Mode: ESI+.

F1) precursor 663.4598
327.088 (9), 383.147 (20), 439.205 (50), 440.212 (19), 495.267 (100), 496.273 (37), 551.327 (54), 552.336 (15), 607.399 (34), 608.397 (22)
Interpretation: C42H63O4P, seen as [M+H]+. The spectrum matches Tris(2,4-di-tert-butylphenyl)phosphate, CC(C)(C)c1ccc(OP(=O)(Oc2ccc(C(C)(C)C)cc2C(C)(C)C)Oc2ccc(C(C)(C)C)cc2C(C)(C)C)c(C(C)(C)C)c1 (MSI level 2). Observed at 5.7 min.
Annotated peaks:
- 551.327 = C34H48O4P+
- 495.267 = C30H40O4P+
- 439.205 = C26H32O4P+

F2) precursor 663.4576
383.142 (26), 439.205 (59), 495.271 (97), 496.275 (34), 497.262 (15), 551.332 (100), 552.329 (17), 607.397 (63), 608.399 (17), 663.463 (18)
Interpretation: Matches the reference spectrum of Tris(2,4-di-tert-butylphenyl)phosphate. Formula C42H63O4P, ion [M+H]+, structure CC(C)(C)c1ccc(OP(=O)(Oc2ccc(C(C)(C)C)cc2C(C)(C)C)Oc2ccc(C(C)(C)C)cc2C(C)(C)C)c(C(C)(C)C)c1. Observed at 5.7 min.
Annotated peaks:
- 551.332 = C34H48O4P+
- 439.205 = C26H32O4P+
- 383.142 = C22H24O4P+

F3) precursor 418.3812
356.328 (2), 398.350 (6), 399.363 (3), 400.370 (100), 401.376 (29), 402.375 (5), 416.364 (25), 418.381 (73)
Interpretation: C26H48N3O+ fits the precursor and fragments; [M+H]+ of C26H47N3O. Structure not assigned. Observed at 3.8 min.
Annotated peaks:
- 418.381 = precursor
- 400.370 = C26H46N3+

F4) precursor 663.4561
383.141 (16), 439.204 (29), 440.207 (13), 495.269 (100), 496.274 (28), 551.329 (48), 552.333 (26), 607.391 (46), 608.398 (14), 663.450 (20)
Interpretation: Putatively Tris(2,4-di-tert-butylphenyl)phosphate (C42H63O4P, [M+H]+): CC(C)(C)c1ccc(OP(=O)(Oc2ccc(C(C)(C)C)cc2C(C)(C)C)Oc2ccc(C(C)(C)C)cc2C(C)(C)C)c(C(C)(C)C)c1 A positional isomer or stereoisomer could give the same spectrum. Observed at 5.8 min.
Annotated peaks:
- 663.450 = precursor
- 607.391 = C38H56O4P+
- 551.329 = C34H48O4P+
- 495.269 = C30H40O4P+
- 439.204 = C26H32O4P+
- 383.141 = C22H24O4P+

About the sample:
MS platform: microQTOF
Run type: standard
Material: Bauerine C
Method: microQTOF
Data set: Freshwater Cyanobacteria Standards University of Hawaii at Manoa
Tags: Freshwater Cultured Cyanobacteria
Accession: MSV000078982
